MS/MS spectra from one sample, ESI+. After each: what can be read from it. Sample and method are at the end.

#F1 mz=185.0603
185.0599;100 = precursor
183.0439;2
157.0670;6
156.0572;8
155.0565;57
145.0668;18
129.0692;28
128.0621;49 = C10H8+•
127.0549;72 = C10H7+ (loss of C2H2O2)
126.0479;13 = C10H6+•
116.0594;2
115.0551;6 = C9H7+ (loss of C3H2O2)
105.0456;5
103.0557;3 = C8H7+ (loss of C4H2O2)
95.0490;5
Identity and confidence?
The ion is C12H9O2+. Possibly formed in the source. RT 5.8 min.

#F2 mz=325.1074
307.0988;11 = C19H15O4+ (loss of H2O)
289.0847;14
277.0865;27 = C18H13O3+ (loss of CH4O2)
267.0649;14
261.0912;16
255.0638;19
254.0582;28 = C15H10O4+•
249.0910;35
231.0807;34
209.0602;13 = C14H9O2+ (loss of C5H8O3)
203.0854;34
197.0606;16 = C13H9O2+ (loss of C6H8O3)
185.0603;29 = C12H9O2+ (loss of C7H8O3)
173.0606;30 = C11H9O2+ (loss of C8H8O3)
157.0657;13 = C11H9O+ (loss of C8H8O4)
135.0445;100 = C8H7O2+ (loss of C11H10O3)
129.0703;19 = C10H9+ (loss of C9H8O5)
123.0448;51 = C7H7O2+
Annotation?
The ion is C19H17O5+. RT 5.1 min.

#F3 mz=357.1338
233.0814;21 = C13H13O4+ (loss of C7H8O2)
201.0553;50 = C12H9O3+ (loss of C8H12O3)
188.0796;7
187.0761;49 = C12H11O2+ (loss of C8H10O4)
183.0452;10 = C12H7O2+ (loss of C8H14O4)
173.0599;17
161.0602;7 = C10H9O2+ (loss of C10H12O4)
157.0655;47 = C11H9O+
155.0502;32 = C11H7O+
145.0649;15 = C10H9O+
143.0495;8 = C10H7O+
138.0634;8
137.0605;100 = C8H9O2+
130.0739;7
129.0705;65 = C10H9+
128.0625;12 = C10H8+•
127.0545;7 = C10H7+
117.0707;13 = C9H9+
What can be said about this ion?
Ion C20H21O6+, likely [M+H]+ of C20H20O6; structure open. RT 4.8 min.
Candidates for C20H20O6 [M+H]+, with the chance of each: 0.27 Conidendrin, COc1cc(C2c3cc(O)c(OC)cc3CC3C(=O)OCC32)ccc1O | 0.18 3,4-bis[(4-hydroxy-3-methoxyphenyl)methyl]-2H-furan-5-one, COc1cc(CC2=C(Cc3ccc(O)c(OC)c3)C(=O)OC2)ccc1O | 0.17 C=C1C(=O)OCC1C(c1ccc(O)c(OC)c1)c1ccc(O)c(OC)c1 | 0.06 COc1cc(C2c3cc(O)c(OC)cc3C=C(CO)C2C=O)ccc1O | 0.32 not listed

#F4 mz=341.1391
296.1043;29
293.0810;16
291.1010;28
279.1017;38
263.1064;18
251.1059;22
248.0828;28
247.0759;23 = C17H11O2+ (loss of C3H10O3)
231.0799;23
219.0804;24
217.0865;35 = C13H13O3+ (loss of C7H8O2)
203.0877;16 = C16H11+ (loss of C4H10O5)
189.0910;28
187.0757;77 = C12H11O2+ (loss of C8H10O3)
174.0679;25 = C11H10O2+•
172.0526;14 = C11H8O2+•
137.0602;100 = C8H9O2+
129.0707;19 = C10H9+
What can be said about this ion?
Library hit: Deoxypumilin; C20H22O6; [M+H-H2O]+; CC1=C2C(=O)C=C(C)C2C2OC(=O)C(=C)C2C(O)C1OC(=O)C(C)=CC. RT 4.4 min.

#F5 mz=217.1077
215.0858;7
173.0800;56
161.0708;6
157.0748;8
156.0733;12
155.0707;100 = C8H11O3+ (loss of C2H6O2)
149.0141;7
133.0789;7
132.0708;8
131.0052;6
129.0529;11
127.0785;11
113.0610;20 = C6H9O2+ (loss of C4H8O3)
111.0453;69 = C6H7O2+ (loss of C4H10O3)
101.0616;14
83.0496;28 = C5H7O+ (loss of C5H10O4)
What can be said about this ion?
The ion is C10H17O5+. Another ion of the same compound would help confirm this. RT 3.4 min.

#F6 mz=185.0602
185.0602;100 = precursor
157.0664;6 = C11H9O+ (loss of CO)
156.0563;8
155.0551;55
145.0659;20
143.0502;4 = C10H7O+ (loss of C2H2O)
130.0731;4
129.0699;31 = C10H9+ (loss of C2O2)
129.0455;6
128.0628;44 = C10H8+•
128.0345;2
127.0549;80 = C10H7+ (loss of C2H2O2)
126.0461;12
115.0525;8
105.0441;4
103.0572;4
Identity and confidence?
The ion is C12H9O2+. Possibly formed in the source. RT 6.0 min.

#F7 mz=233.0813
187.0740;8
186.0686;20 = C12H10O2+•
185.0603;40 = C12H9O2+ (loss of CH4O2)
173.0605;46 = C11H9O2+ (loss of C2H4O2)
159.0444;5 = C10H7O2+ (loss of C3H6O2)
157.0653;16 = C11H9O+ (loss of C2H4O3)
156.0576;6
155.0586;9
145.0643;15
143.0493;22 = C10H7O+ (loss of C3H6O3)
136.0458;6
135.0446;100 = C8H7O2+ (loss of C5H6O2)
131.0495;6 = C9H7O+ (loss of C4H6O3)
129.0698;35 = C10H9+ (loss of C3H4O4)
128.0609;13
117.0700;12 = C9H9+ (loss of C4H4O4)
116.0597;6
115.0554;38 = C9H7+ (loss of C4H6O4)
Which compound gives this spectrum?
Ion C13H13O4+, likely [M+H]+ of C13H12O4; structure open. Likely class: Benzodioxoles. RT 5.9 min.
Candidates, with the chance of each: 0.08 Samin, OC1OCC2C(c3ccc4c(c3)OCO4)OCC12 as [M+H-H2O]+ | 0.04 O=C1CC(C=Cc2ccc3c(c2)OCO3)CO1 as [M+H]+ (in silico) | 0.04 5-(1,3-benzodioxol-5-yl)-3-methylpenta-2,4-dienoic acid, CC(C=Cc1ccc2c(c1)OCO2)=CC(=O)O as [M+H]+ | 0.84 not listed

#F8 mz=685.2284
325.1076;24
307.0960;17
295.0971;24
255.0655;11
233.0811;13
221.0810;17
203.0708;24 = C12H11O3+
191.0707;23 = C11H11O3+
187.0756;13
185.0600;19 = C12H9O2+
175.0756;13 = C11H11O2+
174.0637;10
173.0603;85 = C11H9O2+
162.0638;11
161.0604;100 = C10H9O2+
143.0496;11 = C10H7O+
135.0447;59 = C8H7O2+
123.0449;42 = C7H7O2+
Which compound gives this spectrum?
The ion is C38H37O12+. RT 5.0 min.
Candidates for C19H18O6 [2M+H]+, with the chance of each: 0.30 sesamin monocatechol, Oc1ccc(C2OCC3C(c4ccc5c(c4)OCO5)OCC23)cc1O | 0.70 not listed

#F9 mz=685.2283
325.1075;16
307.0972;15 = C19H15O4+
295.0974;23 = C18H15O4+
255.0646;10
233.0823;10 = C13H13O4+
221.0812;12
203.0700;16
191.0713;24 = C11H11O3+
187.0762;14 = C12H11O2+
185.0596;18
175.0762;12 = C11H11O2+
174.0642;10
173.0601;77 = C11H9O2+
162.0632;13
161.0603;100 = C10H9O2+
143.0501;11 = C10H7O+
135.0448;54 = C8H7O2+
123.0451;42 = C7H7O2+
Annotation?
The ion is C38H37O12+. RT 5.2 min.
Candidates for C19H18O6 [2M+H]+, with the chance of each: 0.30 sesamin monocatechol, Oc1ccc(C2OCC3C(c4ccc5c(c4)OCO5)OCC23)cc1O | 0.70 not listed

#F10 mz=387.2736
206.1354;12
205.1317;100 = C10H18N2NaO+ (loss of C10H18N2O)
196.1314;3
179.1246;2
178.1211;20 = C9H17NNaO+
Annotation?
The ion is C20H36N4NaO2+. RT 4.1 min.

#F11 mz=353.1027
351.2156;38
305.0825;20 = C19H13O4+ (loss of CH4O2)
293.0797;17
277.0843;17
275.0715;9 = C18H11O3+ (loss of C2H6O3)
265.0873;11 = C17H13O3+ (loss of C3H4O3)
247.0727;15
235.0745;9
231.0710;10
219.0818;11 = C16H11O+ (loss of C4H6O5)
201.0537;14
185.0608;27 = C12H9O2+ (loss of C8H8O4)
173.0587;18
153.0554;16 = C8H9O3+
151.0407;23 = C8H7O3+
149.0210;14
136.0478;15
135.0448;100 = C8H7O2+
Annotation?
The ion is C20H17O6+. RT 5.3 min.

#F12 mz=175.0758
175.0748;17 = precursor
161.0551;17
160.0526;81 = C10H8O2+•
146.0693;9
145.0904;6
145.0639;7
144.0578;26 = C10H8O+•
132.0583;51 = C9H8O+•
131.0486;48
129.0715;6 = C10H9+ (loss of CH2O2)
128.0631;10
117.0633;7
116.0597;22
115.0551;100 = C9H7+ (loss of C2H4O2)
114.0471;7
105.0372;6
104.0633;11 = C8H8+•
103.0568;6
What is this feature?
The ion is C11H11O2+. RT 4.7 min.
Candidates for C11H12O3 [M+H-H2O]+, with the chance of each: 0.08 2-methoxy-6-[(E)-prop-1-enyl]benzoic acid, CC=Cc1cccc(OC)c1C(=O)O | 0.06 5-methoxy-1,2-dihydronaphthalene-1,2-diol, COc1cccc2c1C=CC(O)C2O | 0.04 4-hydroxy-5-methoxy-3,4-dihydro-2H-naphthalen-1-one, COc1cccc2c1C(O)CCC2=O | 0.04 Dehydrozingerone, COc1cc(C=CC(C)=O)ccc1O | 0.78 not listed

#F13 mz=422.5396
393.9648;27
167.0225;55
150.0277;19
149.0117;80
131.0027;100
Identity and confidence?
Unassigned. RT 3.2 min.

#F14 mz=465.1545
465.1536;42 = precursor
247.0955;17
233.0827;25 = C13H13O4+
217.0862;41
201.0911;32
201.0558;49 = C12H9O3+
199.0766;14 = C13H11O2+
189.0916;26 = C12H13O2+
187.0762;100 = C12H11O2+
185.0596;23
173.0598;67
161.0605;20 = C10H9O2+
159.0809;18 = C11H11O+
157.0647;17
149.0591;26
143.0494;27 = C10H7O+
135.0454;36 = C8H7O2+
131.0890;15
Annotation?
The ion is C26H25O8+. Another ion of the same compound would help confirm this. RT 4.0 min.

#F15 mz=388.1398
335.0934;18 = C20H15O5+ (loss of 2 H2O + NH3)
323.0921;18 = C19H15O5+ (loss of CH7NO2)
305.0797;11
293.0800;17
277.0871;9 = C18H13O3+ (loss of C2H9NO4)
265.0854;7
215.0730;7
203.0694;15
187.0755;12
186.0668;14
185.0601;26 = C12H9O2+
173.0603;33 = C11H9O2+
161.0606;13 = C10H9O2+
157.0649;10 = C11H9O+
151.0401;72 = C8H7O3+
145.0688;6
136.0488;12
135.0445;100 = C8H7O2+
What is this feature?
Ion C20H22NO7+, likely [M+NH4]+ of C20H18O7; structure open. RT 5.9 min.
Candidates for C20H18O7 [M+NH4]+, with the chance of each: 0.10 Episesaminol, Oc1cc2c(cc1C1OCC3C(c4ccc5c(c4)OCO5)OCC13)OCO2 | 0.07 sesamolin, c1cc2c(cc1OC1OCC3C(c4ccc5c(c4)OCO5)OCC13)OCO2 | 0.05 Oc1cc(C2OCC3C(c4ccc5c(c4)OCO5)OCC23)cc2c1OCO2 | 0.78 not listed

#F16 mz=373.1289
233.0818;12 = C13H13O4+ (loss of C7H8O3)
217.0867;10 = C13H13O3+ (loss of C7H8O4)
215.0700;10
204.0738;9
203.0704;45
202.0638;5
189.0536;7
187.0755;27
185.0612;8 = C12H9O2+ (loss of C8H12O5)
175.0760;11 = C11H11O2+ (loss of C9H10O5)
173.0606;30 = C11H9O2+
161.0606;6 = C10H9O2+
157.0660;17 = C11H9O+
152.0423;8
151.0392;100 = C8H7O3+
145.0648;21
135.0452;35 = C8H7O2+
129.0698;5 = C10H9+
Annotation?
Ion C20H21O7+, likely [M+H]+ of C20H20O7; structure open. RT 5.2 min.

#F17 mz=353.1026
335.0921;15
305.0811;28
293.0814;22
282.0527;13
278.0582;15 = C17H10O4+•
277.0862;25
275.0703;11
265.0858;14
263.0706;12
247.0757;20
235.0759;22 = C16H11O2+ (loss of C4H6O4)
219.0805;15
186.0660;26
185.0602;100 = C12H9O2+ (loss of C8H8O4)
173.0599;9 = C11H9O2+ (loss of C9H8O4)
151.0396;83 = C8H7O3+
137.0240;17 = C7H5O3+
135.0451;11 = C8H7O2+
What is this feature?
The ion is C20H17O6+. Another ion of the same compound would help confirm this. RT 5.8 min.

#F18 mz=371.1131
335.0894;16
323.0889;12
305.0818;29 = C19H13O4+ (loss of CH6O3)
293.0800;24
278.0561;12
277.0861;23
265.0850;14
263.0702;12
247.0759;11 = C17H11O2+ (loss of C3H8O5)
235.0763;14 = C16H11O2+ (loss of C4H8O5)
187.0749;17
186.0671;27
185.0602;85 = C12H9O2+ (loss of C8H10O5)
173.0603;36 = C11H9O2+ (loss of C9H10O5)
151.0394;100 = C8H7O3+
149.0243;19 = C8H5O3+
137.0245;12 = C7H5O3+
135.0440;89 = C8H7O2+
Which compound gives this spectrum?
The ion is C20H19O7+. Another ion of the same compound would help confirm this. RT 5.9 min.

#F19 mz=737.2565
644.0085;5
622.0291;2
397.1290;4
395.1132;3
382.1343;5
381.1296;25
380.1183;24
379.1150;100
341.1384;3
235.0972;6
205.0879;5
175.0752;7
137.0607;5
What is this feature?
Not annotated. RT 4.9 min.

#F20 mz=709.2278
337.1070;12
319.0966;8
307.0968;13
289.0862;7
267.0650;5
233.0810;25
215.0708;6 = C13H11O3+
203.0707;32 = C12H11O3+
187.0756;12
185.0603;27 = C12H9O2+
174.0636;12
173.0602;100 = C11H9O2+
161.0600;6 = C10H9O2+
151.0395;6 = C8H7O3+
145.0652;9 = C10H9O+
143.0498;5 = C10H7O+
136.0479;5
135.0445;52 = C8H7O2+
What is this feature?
The ion is C40H37O12+. RT 6.3 min.
Candidates for C20H18O6 [2M+H]+, with the chance of each: 0.30 Sesamin, c1cc2c(cc1C1OCC3C(c4ccc5c(c4)OCO5)OCC13)OCO2 | 0.70 not listed

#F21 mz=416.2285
416.2294;25 = precursor
242.1395;8 = C12H20NO4+ (loss of C8H14O4)
217.1252;12
216.1242;100 = C10H18NO4+
211.1447;10
203.1132;3
203.0537;4
202.1078;47
176.0951;3
162.0790;3
159.0660;21 = C7H11O4+
149.0228;15
145.0501;12 = C6H9O4+
124.1194;3
123.1173;30 = C9H15+
115.0399;12 = C5H7O3+
102.0913;5 = C5H12NO+
99.0440;7 = C5H7O2+
Best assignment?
Ion C20H34NO8+, likely [M+H]+ of C20H33NO8; structure open. RT 3.4 min.
Candidates for C20H33NO8 [M+H]+, with the chance of each: 0.17 COC(=O)CCC(=O)OCCN1C(C)(C)CC(OC(=O)CCC(=O)O)CC1(C)C (in silico) | 0.83 not listed

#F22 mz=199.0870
199.0865;100 = precursor
197.1091;4
174.0912;17
173.0813;4
172.0767;38 = C11H10NO+ (loss of HCN)
157.0851;10
156.0818;61 = C11H10N+ (loss of HNCO)
155.0632;12
154.0654;24 = C11H8N+ (loss of CH3NO)
145.0645;6
129.0677;7
128.0634;9 = C10H8+•
What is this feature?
Ion C12H11N2O+, likely [M+H]+ of C12H10N2O; structure open. RT 3.8 min.
Candidates, with the chance of each: 0.38 5-phenylpyridine-3-carboxamide, NC(=O)c1cncc(-c2ccccc2)c1 as [M+H]+ | 0.07 cycloocta[b]pyridine-3-carboxamide, NC(=O)c1cnc2c(c1)C=CC=CC=C2 as [M+H]+ | 0.03 1-phenylpyridin-1-ium-3-carboxamide, NC(=O)c1ccc[n+](-c2ccccc2)c1 as [M]+ | 0.52 not listed

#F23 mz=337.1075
319.0965;13
289.0856;45
279.0663;16 = C17H11O4+ (loss of C3H6O)
277.0858;18
267.0656;21
266.0579;31 = C16H10O4+•
261.0918;36 = C18H13O2+ (loss of C2H4O3)
259.0746;11
249.0910;18
237.0551;15
231.0806;37
219.0807;11
215.0710;13 = C13H11O3+ (loss of C7H6O2)
209.0610;22 = C14H9O2+ (loss of C6H8O3)
203.0860;22 = C16H11+ (loss of C4H6O5)
185.0606;29 = C12H9O2+ (loss of C8H8O3)
173.0603;14 = C11H9O2+ (loss of C9H8O3)
135.0446;100 = C8H7O2+
What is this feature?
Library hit: Sesamin; C20H18O6; [M+H-H2O]+; c1cc2c(cc1C1OCC3C(c4ccc5c(c4)OCO5)OCC13)OCO2. Regioisomers cannot be ruled out by MS2. RT 6.3 min.

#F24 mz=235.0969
190.0636;6
188.0829;7
187.0769;68 = C12H11O2+ (loss of CH4O2)
176.0790;12
175.0765;100 = C11H11O2+ (loss of C2H4O2)
175.0486;9
172.0515;20
164.9876;5
161.0566;8
160.0527;71 = C10H8O2+•
157.0652;5 = C11H9O+ (loss of C2H6O3)
155.0609;5
145.0643;11
144.0573;22 = C10H8O+•
143.0476;14
129.0704;5 = C10H9+ (loss of C3H6O4)
117.0717;8
115.0546;34 = C9H7+ (loss of C4H8O4)
Best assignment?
The ion is C13H15O4+. RT 4.6 min.
Candidates for C13H16O5 [M+H-H2O]+, with the chance of each: 0.11 COc1cc(C2OCC3C(O)OCC23)ccc1O (in silico) | 0.89 not listed

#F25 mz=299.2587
213.1860;21
149.1326;36 = C11H17+ (loss of C7H18O3)
147.1169;25 = C11H15+ (loss of C7H20O3)
135.1173;100 = C10H15+ (loss of C8H20O3)
133.1024;37 = C10H13+ (loss of C8H22O3)
123.1173;18 = C9H15+ (loss of C9H20O3)
121.1016;98 = C9H13+ (loss of C9H22O3)
119.0855;26 = C9H11+ (loss of C9H24O3)
111.0815;19
109.1031;41
107.0866;71 = C8H11+ (loss of C10H24O3)
105.0702;39 = C8H9+ (loss of C10H26O3)
97.0663;54
95.0868;83 = C7H11+
93.0710;73 = C7H9+
91.0555;34 = C7H7+
81.0713;55 = C6H9+
79.0559;32
Identity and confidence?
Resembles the [M+H]+ spectrum of 11-deoxy Prostaglandin F1-beta (CCCCCC(O)C=CC1CCC(O)C1CCCCCCC(=O)O, m/z 341.2686); the precursor differs by -C2H2O. So [M+H]+ of C18H34O3. Treat the relationship as a lead only. RT 6.1 min.

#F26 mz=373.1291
307.0932;6
284.0713;9
233.0817;5 = C13H13O4+ (loss of C7H8O3)
201.0555;8 = C12H9O3+ (loss of C8H12O4)
187.0755;10
175.0749;9
173.0606;6 = C11H9O2+
157.0663;10 = C11H9O+
155.0571;5
152.0428;6
151.0398;100 = C8H7O3+
149.0250;7 = C8H5O3+
143.0498;6 = C10H7O+
137.0598;27 = C8H9O2+
135.0447;18 = C8H7O2+
129.0691;12
129.0598;9
111.0426;6
What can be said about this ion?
Ion C20H21O7+, likely [M+H]+ of C20H20O7; structure open. Likely class: Furanoid lignans. RT 4.9 min.

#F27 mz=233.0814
187.0745;8
186.0666;17
185.0604;50 = C12H9O2+ (loss of CH4O2)
174.0647;6
173.0602;58 = C11H9O2+ (loss of C2H4O2)
157.0652;22 = C11H9O+ (loss of C2H4O3)
156.0566;10
155.0614;11
145.0653;16 = C10H9O+ (loss of C3H4O3)
144.0552;5
143.0499;40 = C10H7O+ (loss of C3H6O3)
136.0486;8
135.0446;100 = C8H7O2+ (loss of C5H6O2)
129.0704;30 = C10H9+ (loss of C3H4O4)
128.0633;18 = C10H8+•
117.0705;10 = C9H9+ (loss of C4H4O4)
116.0584;5
115.0551;43 = C9H7+ (loss of C4H6O4)
What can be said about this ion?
Ion C13H13O4+, likely [M+H]+ of C13H12O4; structure open. Likely class: Benzodioxoles. RT 5.8 min.
Candidates, with the chance of each: 0.08 Samin, OC1OCC2C(c3ccc4c(c3)OCO4)OCC12 as [M+H-H2O]+ | 0.04 O=C1CC(C=Cc2ccc3c(c2)OCO3)CO1 as [M+H]+ (in silico) | 0.04 5-(1,3-benzodioxol-5-yl)-3-methylpenta-2,4-dienoic acid, CC(C=Cc1ccc2c(c1)OCO2)=CC(=O)O as [M+H]+ | 0.84 not listed

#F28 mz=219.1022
201.0915;23 = C13H13O2+ (loss of H2O)
189.0914;33 = C12H13O2+ (loss of CH2O)
186.0675;28
175.0743;25
174.0681;100 = C11H10O2+•
173.0611;18 = C11H9O2+ (loss of C2H6O)
169.0651;19 = C12H9O+ (loss of CH6O2)
158.0728;59 = C11H10O+•
157.0656;32 = C11H9O+ (loss of C2H6O2)
155.0609;19
146.0736;21 = C10H10O+•
145.0662;34 = C10H9O+ (loss of C3H6O2)
141.0707;63 = C11H9+ (loss of C2H6O3)
131.0853;34
131.0501;24 = C9H7O+ (loss of C4H8O2)
129.0705;71 = C10H9+ (loss of C3H6O3)
128.0632;38 = C10H8+•
115.0546;27 = C9H7+ (loss of C4H8O3)
What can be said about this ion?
The ion is C13H15O3+. RT 4.3 min.

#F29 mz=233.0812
186.0632;12
185.0604;100 = C12H9O2+ (loss of CH4O2)
174.0642;10
173.0603;94 = C11H9O2+ (loss of C2H4O2)
172.0526;6
157.0650;4
156.0605;3
155.0592;23
145.0649;25 = C10H9O+ (loss of C3H4O3)
144.0548;7
143.0495;89 = C10H7O+ (loss of C3H6O3)
135.0444;3
129.0704;10 = C10H9+ (loss of C3H4O4)
128.0614;4
127.0548;6 = C10H7+ (loss of C3H6O4)
117.0705;14 = C9H9+ (loss of C4H4O4)
116.0591;8
115.0549;80 = C9H7+ (loss of C4H6O4)
Annotation?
The ion is C13H13O4+. RT 6.3 min.

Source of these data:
Source given for the study: food metagenome
MS platform: maXis
This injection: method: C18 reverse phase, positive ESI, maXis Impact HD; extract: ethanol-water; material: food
Data set: GFOP - Food - Plate1-26;28
Repository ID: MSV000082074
